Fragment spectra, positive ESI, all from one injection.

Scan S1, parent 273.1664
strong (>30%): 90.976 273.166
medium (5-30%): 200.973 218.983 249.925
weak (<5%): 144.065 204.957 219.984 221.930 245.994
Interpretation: Unknown. RT 6.0 min.

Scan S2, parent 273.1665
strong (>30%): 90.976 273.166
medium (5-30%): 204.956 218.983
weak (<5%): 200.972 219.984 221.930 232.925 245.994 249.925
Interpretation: Not annotated. RT 6.0 min.

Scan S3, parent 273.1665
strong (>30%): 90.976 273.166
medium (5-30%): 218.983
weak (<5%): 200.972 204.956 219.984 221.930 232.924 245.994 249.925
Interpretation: Unassigned. RT 6.0 min.

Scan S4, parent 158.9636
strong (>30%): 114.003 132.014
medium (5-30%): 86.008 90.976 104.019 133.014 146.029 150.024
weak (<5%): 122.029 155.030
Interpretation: No annotation. RT 6.1 min.

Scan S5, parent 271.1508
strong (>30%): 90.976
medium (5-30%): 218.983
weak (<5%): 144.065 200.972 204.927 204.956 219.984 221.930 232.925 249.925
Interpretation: No confident match or formula. RT 6.1 min.

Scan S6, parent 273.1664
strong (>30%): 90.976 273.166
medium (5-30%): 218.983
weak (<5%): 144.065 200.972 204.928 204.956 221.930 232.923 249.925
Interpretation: No confident match or formula. RT 6.1 min.

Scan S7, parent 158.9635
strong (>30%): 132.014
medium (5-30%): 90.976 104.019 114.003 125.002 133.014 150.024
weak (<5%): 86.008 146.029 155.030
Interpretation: Unknown. RT 6.1 min.

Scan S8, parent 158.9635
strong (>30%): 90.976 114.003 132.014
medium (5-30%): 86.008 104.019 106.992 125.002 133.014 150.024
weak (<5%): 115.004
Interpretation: Not annotated. RT 6.1 min.

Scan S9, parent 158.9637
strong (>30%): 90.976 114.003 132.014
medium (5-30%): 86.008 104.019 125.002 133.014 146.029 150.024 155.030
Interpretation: Unassigned. RT 6.1 min.

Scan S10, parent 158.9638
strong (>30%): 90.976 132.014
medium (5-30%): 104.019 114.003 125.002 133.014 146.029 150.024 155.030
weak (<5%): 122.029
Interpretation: No confident match or formula. RT 6.1 min.

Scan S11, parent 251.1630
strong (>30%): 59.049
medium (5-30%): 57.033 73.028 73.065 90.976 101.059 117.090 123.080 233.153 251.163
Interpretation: Composition C15H23O3+; not identified further. RT 6.1 min.
Assigned peaks: 251.163 precursor | 233.153 C15H21O2+ (loss of H2O) | 123.080 C8H11O+ | 117.090 C6H13O2+ | 101.059 C5H9O2+ | 73.065 C4H9O+ | 73.028 C3H5O2+ | 59.049 C3H7O+ | 57.033 C3H5O+

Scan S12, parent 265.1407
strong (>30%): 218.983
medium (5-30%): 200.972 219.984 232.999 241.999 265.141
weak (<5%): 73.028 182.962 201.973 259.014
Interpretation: Not annotated. RT 6.2 min.

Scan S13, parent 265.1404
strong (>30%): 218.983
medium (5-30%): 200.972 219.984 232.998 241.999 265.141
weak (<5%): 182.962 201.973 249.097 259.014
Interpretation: Not annotated. RT 6.2 min.

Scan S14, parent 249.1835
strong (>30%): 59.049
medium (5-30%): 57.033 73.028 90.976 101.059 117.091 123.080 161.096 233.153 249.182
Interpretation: Composition C16H25O2+; not identified further. RT 6.2 min.
Assigned peaks: 249.182 precursor | 233.153 C15H21O2+ (loss of CH4) | 161.096 C11H13O+ (loss of C5H12O) | 123.080 C8H11O+ | 117.091 C6H13O2+ | 101.059 C5H9O2+ | 73.028 C3H5O2+ | 59.049 C3H7O+ | 57.033 C3H5O+

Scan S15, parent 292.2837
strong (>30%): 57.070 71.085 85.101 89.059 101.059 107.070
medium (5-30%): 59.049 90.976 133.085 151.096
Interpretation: C16H38NO3+; most likely C16H34O3 as [M+NH4]+. No structure assigned. RT 6.2 min.
Ranked candidates for C16H34O3 [M+NH4]+: 2-(2-dodecoxyethoxy)ethanol, CCCCCCCCCCCCOCCOCCO, p=0.10 | not listed, p=0.90
Assigned peaks: 107.070 C4H11O3+ | 101.059 C5H9O2+ | 85.101 C6H13+ | 71.085 C5H11+ | 59.049 C3H7O+ | 57.070 C4H9+

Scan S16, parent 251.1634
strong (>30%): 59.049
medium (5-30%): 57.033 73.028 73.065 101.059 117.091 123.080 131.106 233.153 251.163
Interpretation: Composition C15H23O3+; not identified further. RT 6.2 min.
Assigned peaks: 251.163 precursor | 233.153 C15H21O2+ (loss of H2O) | 131.106 C7H15O2+ | 123.080 C8H11O+ | 117.091 C6H13O2+ | 101.059 C5H9O2+ | 73.065 C4H9O+ | 73.028 C3H5O2+ | 59.049 C3H7O+ | 57.033 C3H5O+

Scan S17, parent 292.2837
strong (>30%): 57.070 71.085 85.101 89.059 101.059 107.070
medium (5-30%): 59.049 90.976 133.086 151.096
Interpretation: C16H38NO3+; most likely C16H34O3 as [M+NH4]+. No structure assigned. RT 6.2 min.
Ranked candidates for C16H34O3 [M+NH4]+: 2-(2-dodecoxyethoxy)ethanol, CCCCCCCCCCCCOCCOCCO, p=0.10 | not listed, p=0.90
Assigned peaks: 107.070 C4H11O3+ | 101.059 C5H9O2+ | 85.101 C6H13+ | 71.085 C5H11+ | 59.049 C3H7O+ | 57.070 C4H9+

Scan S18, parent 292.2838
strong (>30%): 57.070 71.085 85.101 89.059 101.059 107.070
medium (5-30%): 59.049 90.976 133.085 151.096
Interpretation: C16H38NO3+; most likely C16H34O3 as [M+NH4]+. No structure assigned. RT 6.2 min.
Ranked candidates for C16H34O3 [M+NH4]+: 2-(2-dodecoxyethoxy)ethanol, CCCCCCCCCCCCOCCOCCO, p=0.10 | not listed, p=0.90
Assigned peaks: 107.070 C4H11O3+ | 101.059 C5H9O2+ | 85.101 C6H13+ | 71.085 C5H11+ | 59.049 C3H7O+ | 57.070 C4H9+

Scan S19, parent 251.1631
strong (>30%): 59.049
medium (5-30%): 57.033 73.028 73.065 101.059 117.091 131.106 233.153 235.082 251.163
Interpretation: Composition C15H23O3+; not identified further. RT 6.2 min.
Assigned peaks: 251.163 precursor | 233.153 C15H21O2+ (loss of H2O) | 131.106 C7H15O2+ | 117.091 C6H13O2+ | 101.059 C5H9O2+ | 73.065 C4H9O+ | 73.028 C3H5O2+ | 59.049 C3H7O+ | 57.033 C3H5O+

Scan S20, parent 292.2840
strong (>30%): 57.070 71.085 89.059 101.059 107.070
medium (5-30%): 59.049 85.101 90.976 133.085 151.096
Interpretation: C16H38NO3+; most likely C16H34O3 as [M+NH4]+. No structure assigned. RT 6.3 min.
Ranked candidates for C16H34O3 [M+NH4]+: 2-(2-dodecoxyethoxy)ethanol, CCCCCCCCCCCCOCCOCCO, p=0.10 | not listed, p=0.90
Assigned peaks: 107.070 C4H11O3+ | 101.059 C5H9O2+ | 85.101 C6H13+ | 71.085 C5H11+ | 59.049 C3H7O+ | 57.070 C4H9+

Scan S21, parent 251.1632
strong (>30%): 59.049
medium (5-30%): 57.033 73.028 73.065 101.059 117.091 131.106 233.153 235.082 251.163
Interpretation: Composition C15H23O3+; not identified further. RT 6.3 min.
Assigned peaks: 251.163 precursor | 233.153 C15H21O2+ (loss of H2O) | 131.106 C7H15O2+ | 117.091 C6H13O2+ | 101.059 C5H9O2+ | 73.065 C4H9O+ | 73.028 C3H5O2+ | 59.049 C3H7O+ | 57.033 C3H5O+

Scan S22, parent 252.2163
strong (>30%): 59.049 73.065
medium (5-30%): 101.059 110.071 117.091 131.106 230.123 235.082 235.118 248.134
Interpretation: C12H30NO4+; most likely C12H26O4 as [M+NH4]+. No structure assigned. Class: Organooxygen compounds. RT 6.3 min.
Assigned peaks: 131.106 C7H15O2+ | 117.091 C6H13O2+ | 101.059 C5H9O2+ | 73.065 C4H9O+ | 59.049 C3H7O+

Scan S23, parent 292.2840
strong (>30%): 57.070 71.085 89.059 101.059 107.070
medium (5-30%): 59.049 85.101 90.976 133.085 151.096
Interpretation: C16H38NO3+; most likely C16H34O3 as [M+NH4]+. No structure assigned. Class: Organooxygen compounds. RT 6.3 min.
Ranked candidates for C16H34O3 [M+NH4]+: 2-(2-dodecoxyethoxy)ethanol, CCCCCCCCCCCCOCCOCCO, p=0.10 | not listed, p=0.90
Assigned peaks: 107.070 C4H11O3+ | 101.059 C5H9O2+ | 85.101 C6H13+ | 71.085 C5H11+ | 59.049 C3H7O+ | 57.070 C4H9+

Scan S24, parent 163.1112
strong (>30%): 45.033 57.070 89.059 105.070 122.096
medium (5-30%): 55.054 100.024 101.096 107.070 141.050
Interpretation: Composition C11H15O+; not identified further. May be an in-source fragment. RT 6.3 min.
Assigned peaks: 105.070 C8H9+ (loss of C3H6O) | 57.070 C4H9+ | 55.054 C4H7+ | 45.033 C2H5O+

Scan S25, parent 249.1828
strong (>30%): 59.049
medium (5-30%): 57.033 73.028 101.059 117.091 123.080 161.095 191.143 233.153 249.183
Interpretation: Composition C16H25O2+; not identified further. RT 6.3 min.
Assigned peaks: 249.183 precursor | 233.153 C15H21O2+ (loss of CH4) | 191.143 C13H19O+ (loss of C3H6O) | 161.095 C11H13O+ (loss of C5H12O) | 123.080 C8H11O+ | 117.091 C6H13O2+ | 101.059 C5H9O2+ | 73.028 C3H5O2+ | 59.049 C3H7O+ | 57.033 C3H5O+

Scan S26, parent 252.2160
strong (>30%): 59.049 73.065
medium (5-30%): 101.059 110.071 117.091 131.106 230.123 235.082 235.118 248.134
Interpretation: C12H30NO4+; most likely C12H26O4 as [M+NH4]+. No structure assigned. RT 6.3 min.
Assigned peaks: 131.106 C7H15O2+ | 117.091 C6H13O2+ | 101.059 C5H9O2+ | 73.065 C4H9O+ | 59.049 C3H7O+

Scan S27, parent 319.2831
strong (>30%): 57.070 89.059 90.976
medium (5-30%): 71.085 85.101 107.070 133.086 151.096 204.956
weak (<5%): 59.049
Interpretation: [M+H]+, C18H38O4, C(COCCOCCCCCCCCCCCC)OCCO, Triethylene Glycol Monododecyl Ether [level 2] The spectrum does not place double bonds or branches. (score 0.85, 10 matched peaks). RT 6.3 min.
Assigned peaks: 151.096 C6H15O4+ | 107.070 C4H11O3+ | 85.101 C6H13+ | 71.085 C5H11+ | 57.070 C4H9+

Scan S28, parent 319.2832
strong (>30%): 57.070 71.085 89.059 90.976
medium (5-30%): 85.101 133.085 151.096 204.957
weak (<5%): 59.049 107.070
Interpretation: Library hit: Triethylene Glycol Monododecyl Ether; C18H38O4; [M+H]+; CCCCCCCCCCCCOCCOCCOCCO. Chain isomers are possible. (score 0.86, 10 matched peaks). RT 6.3 min.
Assigned peaks: 151.096 C6H15O4+ | 107.070 C4H11O3+ | 85.101 C6H13+ | 71.085 C5H11+ | 57.070 C4H9+

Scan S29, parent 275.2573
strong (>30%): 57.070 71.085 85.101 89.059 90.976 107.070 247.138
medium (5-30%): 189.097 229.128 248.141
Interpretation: C16H35O3+; most likely C16H34O3 as [M+H]+. No structure assigned. RT 6.3 min.
Ranked candidates for C16H34O3 [M+H]+: 2-(2-dodecoxyethoxy)ethanol, CCCCCCCCCCCCOCCOCCO, p=0.16 | not listed, p=0.84
Assigned peaks: 107.070 C4H11O3+ | 85.101 C6H13+ | 71.085 C5H11+ | 57.070 C4H9+

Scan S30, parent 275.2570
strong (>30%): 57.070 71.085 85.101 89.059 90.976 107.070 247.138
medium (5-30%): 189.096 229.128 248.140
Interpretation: C16H35O3+; most likely C16H34O3 as [M+H]+. No structure assigned. RT 6.3 min.
Ranked candidates for C16H34O3 [M+H]+: 2-(2-dodecoxyethoxy)ethanol, CCCCCCCCCCCCOCCOCCO, p=0.16 | not listed, p=0.84
Assigned peaks: 107.070 C4H11O3+ | 85.101 C6H13+ | 71.085 C5H11+ | 57.070 C4H9+

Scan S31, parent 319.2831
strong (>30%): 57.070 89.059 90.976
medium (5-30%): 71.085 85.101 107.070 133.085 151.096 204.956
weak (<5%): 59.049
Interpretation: Level 2: Triethylene Glycol Monododecyl Ether | C18H38O4 | [M+H]+ | CCCCCCCCCCCCOCCOCCOCCO The spectrum does not place double bonds or branches. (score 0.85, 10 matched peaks). RT 6.3 min.
Assigned peaks: 151.096 C6H15O4+ | 107.070 C4H11O3+ | 85.101 C6H13+ | 71.085 C5H11+ | 57.070 C4H9+

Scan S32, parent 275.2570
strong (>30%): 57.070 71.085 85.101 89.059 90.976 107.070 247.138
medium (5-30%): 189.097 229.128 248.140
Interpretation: C16H35O3+; most likely C16H34O3 as [M+H]+. No structure assigned. RT 6.3 min.
Ranked candidates for C16H34O3 [M+H]+: 2-(2-dodecoxyethoxy)ethanol, CCCCCCCCCCCCOCCOCCO, p=0.16 | not listed, p=0.84
Assigned peaks: 107.070 C4H11O3+ | 85.101 C6H13+ | 71.085 C5H11+ | 57.070 C4H9+

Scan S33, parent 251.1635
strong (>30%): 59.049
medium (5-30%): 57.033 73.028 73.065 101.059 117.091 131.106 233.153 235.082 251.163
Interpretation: Composition C15H23O3+; not identified further. RT 6.3 min.
Assigned peaks: 251.163 precursor | 233.153 C15H21O2+ (loss of H2O) | 131.106 C7H15O2+ | 117.091 C6H13O2+ | 101.059 C5H9O2+ | 73.065 C4H9O+ | 73.028 C3H5O2+ | 59.049 C3H7O+ | 57.033 C3H5O+

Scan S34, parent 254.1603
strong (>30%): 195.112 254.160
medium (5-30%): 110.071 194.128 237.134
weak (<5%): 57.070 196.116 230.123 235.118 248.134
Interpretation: Composition C11H20N5O2+; not identified further. RT 6.4 min.
Ranked candidates for C11H19N5O2 [M+H]+: Verpacamide A, NC(N)=NCCCC1NC(=O)C2CCCN2C1=O, p=0.11 | not listed, p=0.89
Assigned peaks: 254.160 precursor | 237.134 C11H17N4O2+ (loss of NH3) | 195.112 C10H15N2O2+ (loss of CH5N3) | 194.128 C10H16N3O+ (loss of CH4N2O) | 110.071 C5H8N3+ | 57.070 C4H9+

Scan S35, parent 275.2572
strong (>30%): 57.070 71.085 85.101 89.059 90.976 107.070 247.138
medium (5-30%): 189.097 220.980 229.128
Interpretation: C16H35O3+; most likely C16H34O3 as [M+H]+. No structure assigned. Class: Organooxygen compounds. RT 6.4 min.
Ranked candidates for C16H34O3 [M+H]+: 2-(2-dodecoxyethoxy)ethanol, CCCCCCCCCCCCOCCOCCO, p=0.16 | not listed, p=0.84
Assigned peaks: 107.070 C4H11O3+ | 85.101 C6H13+ | 71.085 C5H11+ | 57.070 C4H9+

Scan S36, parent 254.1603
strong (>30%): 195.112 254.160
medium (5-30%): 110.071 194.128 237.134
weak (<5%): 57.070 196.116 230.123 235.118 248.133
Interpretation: C11H20N5O2+; most likely C11H19N5O2 as [M+H]+. No structure assigned. RT 6.4 min.
Ranked candidates for C11H19N5O2 [M+H]+: Verpacamide A, NC(N)=NCCCC1NC(=O)C2CCCN2C1=O, p=0.29 | not listed, p=0.71
Assigned peaks: 254.160 precursor | 237.134 C11H17N4O2+ (loss of NH3) | 195.112 C10H15N2O2+ (loss of CH5N3) | 194.128 C10H16N3O+ (loss of CH4N2O) | 110.071 C5H8N3+ | 57.070 C4H9+

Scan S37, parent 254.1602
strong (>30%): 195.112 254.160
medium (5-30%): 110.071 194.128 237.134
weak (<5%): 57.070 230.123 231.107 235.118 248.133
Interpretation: C11H20N5O2+; most likely C11H19N5O2 as [M+H]+. No structure assigned. RT 6.4 min.
Ranked candidates for C11H19N5O2 [M+H]+: Verpacamide A, NC(N)=NCCCC1NC(=O)C2CCCN2C1=O, p=0.27 | not listed, p=0.73
Assigned peaks: 254.160 precursor | 237.134 C11H17N4O2+ (loss of NH3) | 195.112 C10H15N2O2+ (loss of CH5N3) | 194.128 C10H16N3O+ (loss of CH4N2O) | 110.071 C5H8N3+ | 57.070 C4H9+

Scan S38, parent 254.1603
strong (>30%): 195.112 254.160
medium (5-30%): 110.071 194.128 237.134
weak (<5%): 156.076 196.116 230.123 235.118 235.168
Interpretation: Tentative composition C11H20N5O2+. RT 6.4 min.
Ranked candidates for C11H19N5O2 [M+H]+: Verpacamide A, NC(N)=NCCCC1NC(=O)C2CCCN2C1=O, p=0.29 | not listed, p=0.71
Assigned peaks: 254.160 precursor | 237.134 C11H17N4O2+ (loss of NH3) | 195.112 C10H15N2O2+ (loss of CH5N3) | 194.128 C10H16N3O+ (loss of CH4N2O) | 156.076 C6H10N3O2+ (loss of C5H10N2) | 110.071 C5H8N3+

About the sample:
Organism or sample type: Archangium primigenium
Acquired on: Orbitrap Fusion
Method: Orbitrap Fusion
Study: Dataset Creation from GNPS Molcular Networking
Repository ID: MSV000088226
